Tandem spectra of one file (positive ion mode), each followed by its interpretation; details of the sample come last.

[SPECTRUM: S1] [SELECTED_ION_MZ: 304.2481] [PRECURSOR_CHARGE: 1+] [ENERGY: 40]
111.1170/1.00 C8H15+ loss of C8H19NO4
69.0701/0.61 C5H9+
199.1696/0.25 C12H23O2+ loss of C4H11NO2
55.0546/0.05 C4H7+
83.0856/0.03
71.0493/0.03
57.0702/0.01
91.0542/0.01
Composition C16H34NO4+; not identified further. Observed at 8.9 min.

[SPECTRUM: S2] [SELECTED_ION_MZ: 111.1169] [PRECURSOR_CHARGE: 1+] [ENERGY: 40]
69.0701/1.00 C5H9+ loss of C3H6
55.0546/0.21 C4H7+ loss of C4H8
78.9945/0.05
83.0857/0.04 C6H11+ loss of C2H4
106.0040/0.04
57.0702/0.02
67.0544/0.02
101.0252/0.01
87.9938/0.01
93.0701/0.01
Composition C8H15+; not identified further. Observed at 8.9 min.

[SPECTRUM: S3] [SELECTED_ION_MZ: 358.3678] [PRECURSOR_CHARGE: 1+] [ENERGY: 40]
358.3679/1.00 C22H48NO2+ (precursor)
88.0759/0.09
70.0653/0.06
340.3573/0.06 C22H46NO+ loss of H2O
106.0864/0.05
57.0702/0.03 C4H9+
102.0915/0.02
71.0857/0.02 C5H11+
85.1012/0.01 C6H13+
314.3414/0.01 C20H44NO+ loss of C2H4O
Composition C22H48NO2+; not identified further. Observed at 8.9 min.

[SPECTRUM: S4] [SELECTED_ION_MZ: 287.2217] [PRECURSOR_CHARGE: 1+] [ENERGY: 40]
203.1282/1.00 C10H19O4+ loss of C6H12
139.1120/0.25 C9H15O+ loss of C7H16O3
69.0701/0.20 C5H9+
121.1014/0.18 C9H13+ loss of C7H18O4
111.1170/0.15 C8H15+ loss of C8H16O4
245.1749/0.09 C13H25O4+ loss of C3H6
81.0700/0.07 C6H9+
93.0701/0.07 C7H9+ loss of C9H22O4
97.1014/0.07 C7H13+ loss of C9H18O4
185.1174/0.06 C10H17O3+ loss of C6H14O
97.0650/0.05 C6H9O+ loss of C10H22O3
95.0857/0.04 C7H11+ loss of C9H20O4
79.0544/0.04
55.0546/0.04
67.0544/0.03
149.0963/0.02
129.0184/0.02
107.0856/0.02
C16H31O4+; most likely C16H30O4 as [M+H]+. No structure assigned. Likely class: Fatty Acyls. Observed at 8.9 min.
Ranked candidates for C16H30O4 [M+H]+: 30% Diisopropyl sebacate, CC(C)OC(=O)CCCCCCCCC(=O)OC(C)C; 70% none of these

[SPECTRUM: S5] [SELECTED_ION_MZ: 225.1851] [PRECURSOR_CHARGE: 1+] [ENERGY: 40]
207.1747/1.00 C14H23O+ loss of H2O
189.1641/0.76 C14H21+ loss of 2 H2O
95.0857/0.63 C7H11+ loss of C7H14O2
109.1014/0.48 C8H13+ loss of C6H12O2
97.1014/0.35 C7H13+ loss of C7H12O2
149.1328/0.35 C11H17+ loss of C3H8O2
133.1013/0.33
81.0700/0.31 C6H9+ loss of C8H16O2
147.1170/0.27 C11H15+ loss of C3H10O2
69.0701/0.22 C5H9+ loss of C9H16O2
83.0857/0.22 C6H11+ loss of C8H14O2
123.1169/0.21 C9H15+ loss of C5H10O2
119.0857/0.20 C9H11+ loss of C5H14O2
107.0858/0.18 C8H11+ loss of C6H14O2
55.0546/0.18 C4H7+ loss of C10H18O2
151.1485/0.17 C11H19+ loss of C3H6O2
121.1013/0.17 C9H13+ loss of C5H12O2
151.1120/0.17 C10H15O+ loss of C4H10O
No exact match. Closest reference: FA 18:2 ([M+H]+ 281.2475), shifted by -56.0626 (-C4H8). Ion C14H25O2+, neutral C14H24O2. Likely change: C4H8 fewer (shorter chain). The formula is firmer than the structure. Observed at 9.0 min.

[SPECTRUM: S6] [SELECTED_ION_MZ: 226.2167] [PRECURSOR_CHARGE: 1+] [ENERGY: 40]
226.2168/1.00 C14H28NO+ (precursor)
69.0701/0.72 C5H9+ loss of C9H19NO
83.0856/0.45 C6H11+ loss of C8H17NO
191.1798/0.45 C14H23+ loss of H2O + NH3
97.1014/0.38 C7H13+ loss of C7H15NO
81.0700/0.37 C6H9+ loss of C8H19NO
95.0857/0.34 C7H11+ loss of C7H17NO
209.1903/0.33 C14H25O+ loss of NH3
55.0546/0.28 C4H7+ loss of C10H21NO
71.0493/0.28 C4H7O+ loss of C10H21N
109.1013/0.28 C8H13+ loss of C6H15NO
135.1170/0.27
107.0857/0.25 C8H11+ loss of C6H17NO
93.0700/0.25 C7H9+ loss of C7H19NO
208.1782/0.25
121.1014/0.24 C9H13+ loss of C5H15NO
67.0545/0.23 C5H7+ loss of C9H21NO
57.0702/0.23 C4H9+ loss of C10H19NO
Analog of FA 14:1; mass difference -0.9840, +HN -O. Formula C14H27NO, [M+H]+. Suggests O replaced by NH (such as acid to amide). The link is tentative. Observed at 9.0 min.

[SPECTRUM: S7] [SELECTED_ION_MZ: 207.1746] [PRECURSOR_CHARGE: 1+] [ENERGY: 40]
73.0649/1.00 C4H9O+ loss of C10H14
207.1747/0.77 C14H23O+ (precursor)
189.1641/0.51 C14H21+ loss of H2O
95.0857/0.31 C7H11+ loss of C7H12O
133.1014/0.29 C10H13+ loss of C4H10O
109.1014/0.27 C8H13+ loss of C6H10O
149.1328/0.27 C11H17+ loss of C3H6O
147.1170/0.24 C11H15+ loss of C3H8O
119.0857/0.20 C9H11+ loss of C5H12O
81.0701/0.19 C6H9+ loss of C8H14O
107.0857/0.17 C8H11+ loss of C6H12O
59.0495/0.14 C3H7O+ loss of C11H16
135.1171/0.14 C10H15+ loss of C4H8O
93.0701/0.13 C7H9+ loss of C7H14O
105.0701/0.13 C8H9+ loss of C6H14O
121.1013/0.12 C9H13+ loss of C5H10O
151.1121/0.12 C10H15O+ loss of C4H8
137.0964/0.10 C9H13O+ loss of C5H10
Composition C14H23O+; not identified further. May be an in-source fragment of S5. Observed at 9.0 min.

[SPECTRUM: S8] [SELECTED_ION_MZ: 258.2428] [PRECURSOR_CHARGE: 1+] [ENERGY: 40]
258.2428/1.00 C15H32NO2+ (precursor)
198.2219/0.31 C13H28N+ loss of C2H4O2
230.2480/0.16 C14H32NO+ loss of CO
240.2324/0.06 C15H30NO+ loss of H2O
57.0702/0.05 C4H9+
212.2377/0.03 C14H30N+ loss of CH2O2
71.0857/0.03 C5H11+ loss of C10H21NO2
72.0445/0.02 C3H6NO+ loss of C12H26O
62.0603/0.01 C2H8NO+ loss of C13H24O
85.1013/0.01 C6H13+ loss of C9H19NO2
90.0551/0.01
58.0654/0.01
83.0856/0.01
C15H32NO2+; most likely C15H31NO2 as [M+H]+. No structure assigned. Observed at 9.0 min.
Ranked candidates for C15H31NO2 [M+H]+: 28% 3-(dodecylamino)propanoic acid, CCCCCCCCCCCCNCCC(=O)O; 3% CCCCCCCCCCCCN(C=O)CCO (in silico); 69% none of these

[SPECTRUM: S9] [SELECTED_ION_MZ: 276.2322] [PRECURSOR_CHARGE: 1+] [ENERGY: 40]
259.2058/1.00 C18H27O+ loss of NH3
276.2323/0.91 C18H30NO+ (precursor)
133.1014/0.81 C10H13+ loss of C8H17NO
241.1953/0.74 C18H25+ loss of H2O + NH3
159.1171/0.64 C12H15+ loss of C6H15NO
105.0701/0.59 C8H9+ loss of C10H21NO
173.1328/0.58 C13H17+ loss of C5H13NO
147.1172/0.45 C11H15+ loss of C7H15NO
119.0858/0.33 C9H11+ loss of C9H19NO
69.0701/0.31 C5H9+
185.1329/0.26
117.0700/0.25 C9H9+ loss of C9H21NO
199.1485/0.25 C15H19+ loss of C3H11NO
131.0858/0.24 C10H11+ loss of C8H19NO
97.1013/0.22 C7H13+ loss of C11H17NO
91.0544/0.21 C7H7+ loss of C11H23NO
55.0546/0.20 C4H7+
145.1014/0.17 C11H13+ loss of C7H17NO
Best ion formula, uncertain: C18H30NO+. Observed at 9.0 min.

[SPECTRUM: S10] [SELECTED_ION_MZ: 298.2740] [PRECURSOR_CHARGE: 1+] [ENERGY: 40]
81.0701/1.00 C6H9+
263.2372/0.86 C18H31O+ loss of H2O + NH3
95.0857/0.83 C7H11+
69.0701/0.65 C5H9+
280.2636/0.65 C18H34NO+ loss of H2O
245.2266/0.64 C18H29+ loss of 2 H2O + NH3
83.0857/0.57 C6H11+
67.0545/0.50 C5H7+
109.1014/0.46 C8H13+ loss of C10H23NO2
97.1014/0.46 C7H13+
298.2742/0.43 C18H36NO2+ (precursor)
55.0546/0.34 C4H7+
57.0702/0.34 C4H9+
71.0857/0.34 C5H11+
133.1015/0.28 C10H13+ loss of C8H23NO2
123.1171/0.24 C9H15+ loss of C9H21NO2
93.0702/0.22 C7H9+
147.1172/0.22 C11H15+ loss of C7H21NO2
Composition C18H36NO2+; not identified further. Observed at 9.0 min.

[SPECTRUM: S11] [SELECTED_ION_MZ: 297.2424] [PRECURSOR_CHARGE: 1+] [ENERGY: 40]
183.1383/1.00 C11H19O2+ loss of C7H14O
279.2319/0.72 C18H31O2+ loss of H2O
81.0701/0.52 C6H9+
95.0857/0.46 C7H11+
67.0545/0.42 C5H7+
109.1014/0.34 C8H13+ loss of C10H20O3
69.0701/0.31 C5H9+
251.2372/0.24 C17H31O+ loss of CH2O2
261.2216/0.22 C18H29O+ loss of 2 H2O
93.0701/0.20 C7H9+
135.1171/0.19 C10H15+ loss of C8H18O3
55.0546/0.19 C4H7+
97.1014/0.18 C7H13+
107.0857/0.18 C8H11+ loss of C10H22O3
83.0857/0.17 C6H11+
79.0544/0.17 C6H7+
57.0702/0.14 C4H9+
121.1014/0.13 C9H13+ loss of C9H20O3
Composition C18H33O3+; not identified further. Observed at 9.0 min.

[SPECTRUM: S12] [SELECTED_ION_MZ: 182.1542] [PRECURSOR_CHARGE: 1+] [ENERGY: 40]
81.0700/1.00 C6H9+ loss of C5H11NO
147.1171/0.63 C11H15+ loss of H2O + NH3
123.1170/0.54 C9H15+ loss of C2H5NO
67.0545/0.43 C5H7+ loss of C6H13NO
165.1278/0.39 C11H17O+ loss of NH3
182.1543/0.27 C11H20NO+ (precursor)
121.1013/0.26 C9H13+ loss of C2H7NO
69.0701/0.23 C5H9+ loss of C6H11NO
95.0855/0.20 C7H11+ loss of C4H9NO
119.0858/0.20 C9H11+ loss of C2H9NO
105.0700/0.19 C8H9+ loss of C3H11NO
55.0546/0.18 C4H7+ loss of C7H13NO
112.9672/0.17
153.9083/0.13
158.9727/0.11
100.0759/0.11 C5H10NO+ loss of C6H10
91.0545/0.11 C7H7+ loss of C4H13NO
83.0857/0.10 C6H11+ loss of C5H9NO
Composition C11H20NO+; not identified further. Observed at 9.1 min.

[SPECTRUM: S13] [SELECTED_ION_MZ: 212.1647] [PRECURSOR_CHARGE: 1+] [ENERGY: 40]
81.0700/1.00 C6H9+ loss of C6H13NO2
93.0701/0.75 C7H9+ loss of C5H13NO2
67.0544/0.74 C5H7+ loss of C7H15NO2
149.1327/0.57 C11H17+ loss of CH5NO2
195.1386/0.42 C12H19O2+ loss of NH3
159.1168/0.36 C12H15+ loss of 2 H2O + NH3
79.0544/0.36 C6H7+ loss of C6H15NO2
212.1661/0.35 C12H22NO2+ (precursor)
107.0857/0.33 C8H11+ loss of C4H11NO2
135.1172/0.28 C10H15+ loss of C2H7NO2
177.1279/0.28 C12H17O+ loss of H2O + NH3
91.0542/0.22 C7H7+ loss of C5H15NO2
69.0700/0.21 C5H9+ loss of C7H13NO2
83.0855/0.20 C6H11+ loss of C6H11NO2
133.1013/0.18 C10H13+ loss of C2H9NO2
95.0856/0.17 C7H11+ loss of C5H11NO2
121.1014/0.17 C9H13+ loss of C3H9NO2
117.0699/0.15 C9H9+ loss of C3H13NO2
Composition C12H22NO2+; not identified further. Observed at 9.1 min.

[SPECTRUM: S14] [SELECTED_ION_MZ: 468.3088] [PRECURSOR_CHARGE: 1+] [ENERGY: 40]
184.0737/1.00 C5H15NO4P+
104.1072/0.83 C5H14NO+
468.3090/0.42 C22H47NO7P+ (precursor)
86.0966/0.39 C5H12N+
125.0001/0.24 C2H6O4P+
60.0811/0.11 C3H10N+
450.2984/0.10 C22H45NO6P+ loss of H2O
71.0731/0.04
98.9844/0.03
285.2424/0.03
57.0702/0.02
71.0857/0.02
258.1102/0.02
95.0857/0.01
52.0328/0.01
[M+H]+ of LPC 14:0, C22H46NO7P (rule-based lipid annotation). Observed at 9.1 min.

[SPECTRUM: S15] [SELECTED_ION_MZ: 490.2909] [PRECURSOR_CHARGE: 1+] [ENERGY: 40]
104.1072/1.00 C5H14NO+
431.2171/0.63 C19H37NaO7P+ loss of C3H9N
490.2912/0.38 C22H46NNaO7P+ (precursor)
86.0966/0.16 C5H12N+
146.9820/0.13 C2H5NaO4P+
285.2427/0.10 C17H33O3+
71.0732/0.03
57.0702/0.03
60.0811/0.02
71.0857/0.02
95.0856/0.02
85.1014/0.01
302.9374/0.01
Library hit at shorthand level: LPC 14:0 | C22H46NO7P | [M+Na]+. (lysophosphatidylcholine). Observed at 9.1 min.

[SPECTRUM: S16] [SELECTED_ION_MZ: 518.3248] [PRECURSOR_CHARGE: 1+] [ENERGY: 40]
184.0737/1.00 C5H15NO4P+
104.1072/0.83 C5H14NO+
86.0966/0.44 C5H12N+
518.3251/0.37 C26H49NO7P+ (precursor)
125.0001/0.29 C2H6O4P+
60.0811/0.11 C3H10N+
500.3144/0.09 C26H47NO6P+ loss of H2O
71.0731/0.04
98.9843/0.03
67.0545/0.02
81.0701/0.02
93.0700/0.02
95.0857/0.01
79.0544/0.01
258.1107/0.01
Lipid: LPC 18:3 (C26H48NO7P, [M+H]+). Observed at 9.1 min.

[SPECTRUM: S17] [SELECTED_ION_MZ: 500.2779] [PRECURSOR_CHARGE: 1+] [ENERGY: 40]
359.2582/1.00 C23H35O3+ loss of C2H8NO4P
62.0603/0.31 C2H8NO+
91.0544/0.23 C7H7+
79.0544/0.20 C6H7+
67.0545/0.20 C5H7+
93.0701/0.19 C7H9+
98.9844/0.13 H4O4P+
105.0701/0.12 C8H9+
95.0857/0.12 C7H11+
328.2635/0.12 C22H34NO+ loss of C3H9O6P
131.0858/0.12 C10H11+
81.0700/0.11 C6H9+
117.0701/0.11 C9H9+
119.0859/0.11 C9H11+
145.1015/0.09 C11H13+
216.0635/0.08 C5H15NO6P+
285.2216/0.07 C20H29O+
107.0858/0.07 C8H11+
Lipid: LPE 20:5 (C25H42NO7P, [M+H]+). Observed at 9.1 min.

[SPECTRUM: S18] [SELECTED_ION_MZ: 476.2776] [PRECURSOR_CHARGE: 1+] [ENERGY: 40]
335.2581/1.00 C21H35O3+ loss of C2H8NO4P
62.0603/0.18 C2H8NO+
81.0701/0.16 C6H9+
67.0545/0.14 C5H7+
93.0701/0.13 C7H9+
95.0857/0.12 C7H11+
79.0544/0.10 C6H7+
304.2634/0.09 C20H34NO+ loss of C3H9O6P
261.2213/0.07 C18H29O+
98.9844/0.06 H4O4P+
107.0858/0.06 C8H11+
121.1015/0.06 C9H13+
458.2675/0.06 C23H41NO6P+ loss of H2O
105.0700/0.05 C8H9+
109.1014/0.05 C8H13+
91.0544/0.05 C7H7+
69.0701/0.05 C5H9+
476.2787/0.04 C23H43NO7P+ (precursor)
[M+H]+ of LPE 18:3, C23H42NO7P (rule-based lipid annotation). Observed at 9.1 min.

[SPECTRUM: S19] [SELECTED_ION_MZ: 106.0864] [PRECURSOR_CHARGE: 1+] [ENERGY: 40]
88.0759/1.00 C4H10NO+ loss of H2O
70.0653/0.94 C4H8N+ loss of 2 H2O
106.0865/0.67 C4H12NO2+ (precursor)
68.0497/0.02
60.0448/0.02
62.0602/0.02
60.0412/0.01
64.9276/0.01
[M+H]+ of C4H11NO2: Diethanolamine, OCCNCCO. Likely class: Organonitrogen compounds. Observed at 9.2 min.
Ranked candidates for C4H11NO2 [M+H]+: 92% Diethanolamine, OCCNCCO; 8% none of these

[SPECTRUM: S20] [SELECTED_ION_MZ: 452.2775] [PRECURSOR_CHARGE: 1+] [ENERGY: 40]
311.2581/1.00 C19H35O3+ loss of C2H8NO4P
62.0603/0.15 C2H8NO+
69.0701/0.11 C5H9+
280.2635/0.10 C18H34NO+ loss of C3H9O6P
83.0857/0.08 C6H11+
81.0701/0.07 C6H9+
95.0857/0.06 C7H11+
155.0107/0.06 C3H8O5P+
55.0546/0.06 C4H7+
67.0545/0.05 C5H7+
98.9844/0.05 H4O4P+
434.2674/0.05 C21H41NO6P+ loss of H2O
97.1014/0.05 C7H13+
121.1014/0.05 C9H13+
391.2243/0.04 C19H36O6P+ loss of C2H7NO
135.1169/0.04 C10H15+
93.0701/0.04
237.2217/0.03
Fragments are those of a lysophosphatidylethanolamine. Mass fits LPE 16:1, C21H42NO7P, as [M+H]+. Observed at 9.2 min.

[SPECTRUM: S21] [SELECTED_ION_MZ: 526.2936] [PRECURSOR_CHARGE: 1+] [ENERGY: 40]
385.2739/1.00 C25H37O3+ loss of C2H8NO4P
91.0544/0.12 C7H7+
79.0544/0.12 C6H7+
67.0545/0.11 C5H7+
93.0701/0.09 C7H9+
81.0701/0.07 C6H9+
105.0701/0.07 C8H9+
119.0858/0.05 C9H11+
95.0857/0.05 C7H11+
117.0701/0.04
131.0857/0.04
107.0858/0.03
95.0493/0.03
133.1015/0.02
145.1015/0.02
129.0700/0.02
57.0339/0.02
121.1015/0.02
Lipid: LPE 22:6 (C27H44NO7P, [M+H]+). Observed at 9.2 min.

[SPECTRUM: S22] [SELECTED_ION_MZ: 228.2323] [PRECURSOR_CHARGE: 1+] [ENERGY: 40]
228.2325/1.00 C14H30NO+ (precursor)
88.0759/0.09 C4H10NO+ loss of C10H20
102.0916/0.05 C5H12NO+ loss of C9H18
57.0702/0.05 C4H9+ loss of C10H21NO
74.0602/0.03 C3H8NO+ loss of C11H22
116.1072/0.02 C6H14NO+ loss of C8H16
71.0857/0.02 C5H11+ loss of C9H19NO
69.0701/0.01 C5H9+ loss of C9H21NO
83.0856/0.01 C6H11+ loss of C8H19NO
95.0857/0.01 C7H11+ loss of C7H19NO
57.0582/0.01
71.0493/0.01 C4H7O+ loss of C10H23N
130.1227/0.01 C7H16NO+ loss of C7H14
[M+H]+ of C14H29NO: Tetradecanamide, CCCCCCCCCCCCCC(N)=O, or an isomer much like it. Likely class: Fatty Acyls. Observed at 9.3 min.
Ranked candidates for C14H29NO [M+H]+: 93% Tetradecanamide, CCCCCCCCCCCCCC(N)=O; 7% none of these

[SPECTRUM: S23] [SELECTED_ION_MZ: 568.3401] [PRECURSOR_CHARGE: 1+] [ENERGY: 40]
184.0737/1.00 C5H15NO4P+
104.1072/0.80 C5H14NO+
86.0966/0.38 C5H12N+
568.3405/0.30 C30H51NO7P+ (precursor)
125.0001/0.22 C2H6O4P+
60.0811/0.10 C3H10N+
550.3307/0.07 C30H49NO6P+ loss of H2O
71.0732/0.04
98.9844/0.03
91.0545/0.02
79.0545/0.01
67.0545/0.01
[M+H]+ of LPC 22:6, C30H50NO7P (rule-based lipid annotation). Observed at 9.3 min.

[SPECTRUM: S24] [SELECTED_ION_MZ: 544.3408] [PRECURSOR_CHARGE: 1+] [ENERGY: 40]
184.0736/1.00 C5H15NO4P+
104.1071/0.83 C5H14NO+
86.0965/0.45 C5H12N+
544.3409/0.38 C28H51NO7P+ (precursor)
125.0000/0.30 C2H6O4P+
60.0811/0.12 C3H10N+
526.3302/0.10 C28H49NO6P+ loss of H2O
71.0731/0.05
98.9843/0.04
91.0544/0.02
79.0544/0.02
67.0545/0.01
258.1101/0.01
105.0701/0.01
56.0498/0.01
81.0700/0.01
Lipid: LPC 20:4 (C28H50NO7P, [M+H]+). The chain is known only by its carbons and double bonds. Observed at 9.3 min.

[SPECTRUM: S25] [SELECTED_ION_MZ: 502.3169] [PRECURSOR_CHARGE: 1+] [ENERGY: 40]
361.2739/1.00 C23H37O3+ loss of C6H7NO3
133.1015/0.34 C10H13+
62.0604/0.29
91.0544/0.25 C7H7+
79.0544/0.15 C6H7+
67.0545/0.14 C5H7+
81.0701/0.14 C6H9+
93.0701/0.14 C7H9+
105.0702/0.13 C8H9+
330.2794/0.13 C22H36NO+ loss of C7H8O5
119.0859/0.12 C9H11+
95.0858/0.11 C7H11+
98.9844/0.11
203.1798/0.09 C15H23+
287.2371/0.09 C20H31O+
86.0966/0.09
149.0965/0.08 C10H13O+
216.0637/0.08
Composition C29H44NO6+; not identified further. Another ion of the same compound would help confirm this. Observed at 9.3 min.

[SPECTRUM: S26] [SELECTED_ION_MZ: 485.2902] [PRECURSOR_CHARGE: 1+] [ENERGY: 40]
133.1014/1.00 C10H13+
91.0544/0.31 C7H7+
105.0701/0.06 C8H9+
147.0806/0.03 C10H11O+
104.0621/0.02
149.0965/0.02 C10H13O+
171.1019/0.02
C29H40O6, [M+H]+: CCCc1ccc(C2OC(C(O)CO)C3OC(c4ccc(CCC)cc4)OC(CCC)C3O2)cc1 or an isomer (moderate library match). Observed at 9.3 min.

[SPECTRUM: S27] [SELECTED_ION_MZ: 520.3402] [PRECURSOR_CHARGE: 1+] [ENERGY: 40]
184.0738/1.00 C5H15NO4P+
104.1072/0.76 C5H14NO+
86.0966/0.38 C5H12N+
520.3411/0.27 C26H51NO7P+ (precursor)
125.0001/0.23 C2H6O4P+
60.0811/0.10 C3H10N+
502.3304/0.06 C26H49NO6P+ loss of H2O
71.0732/0.04
98.9845/0.03
81.0701/0.02
67.0545/0.02
95.0858/0.01
58.0656/0.01
69.0702/0.01
[M+H]+ of LPC 18:2, C26H50NO7P (rule-based lipid annotation). Observed at 9.3 min.

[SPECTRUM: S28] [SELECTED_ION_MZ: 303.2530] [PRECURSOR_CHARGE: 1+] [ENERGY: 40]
285.2426/1.00 C17H33O3+ loss of H2O
57.0702/0.76 C4H9+
71.0857/0.63 C5H11+
211.2061/0.62 C14H27O+ loss of C3H8O3
95.0857/0.54 C7H11+
85.1014/0.38 C6H13+
81.0701/0.33 C6H9+
109.1014/0.28 C8H13+ loss of C9H22O4
69.0701/0.21 C5H9+
67.0545/0.20 C5H7+
97.1014/0.14 C7H13+
123.1170/0.12 C9H15+ loss of C8H20O4
229.2165/0.12 C14H29O2+ loss of C3H6O2
111.1173/0.11 C8H15+ loss of C9H20O4
83.0857/0.09 C6H11+
137.1329/0.09 C10H17+ loss of C7H18O4
55.0547/0.07 C4H7+
193.1956/0.05 C14H25+ loss of C3H10O4
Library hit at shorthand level: MG 14:0 | C17H34O4 | [M+H]+. Branching and the place of the chain on the backbone are not determined. Observed at 9.4 min.

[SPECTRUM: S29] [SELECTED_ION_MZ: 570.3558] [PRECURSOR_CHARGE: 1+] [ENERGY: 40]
184.0737/1.00 C5H15NO4P+
104.1072/0.75 C5H14NO+
86.0966/0.36 C5H12N+
570.3561/0.33 C30H53NO7P+ (precursor)
125.0001/0.24 C2H6O4P+
60.0811/0.09 C3H10N+
552.3464/0.08 C30H51NO6P+ loss of H2O
71.0731/0.04
98.9844/0.02
91.0545/0.01
67.0545/0.01
79.0544/0.01
[M+H]+ of LPC 22:5, C30H52NO7P (rule-based lipid annotation). Observed at 9.4 min.

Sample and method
Organism: Mus musculus
Acquired on: Thermo Q Exactive HF hybrid Orbitrap
Study design: Metabolomics of mouse brown adipose tissue after two days of cold exposure compared with room-temperature controls. The design asks how acute cold changes the brown fat metabolome in wild-type mice.
Run details: method: positive mode, BEH C18; genotype: wild type; treatment: room temperature control 23 C; time: 2 days; material: brown adipose tissue
Data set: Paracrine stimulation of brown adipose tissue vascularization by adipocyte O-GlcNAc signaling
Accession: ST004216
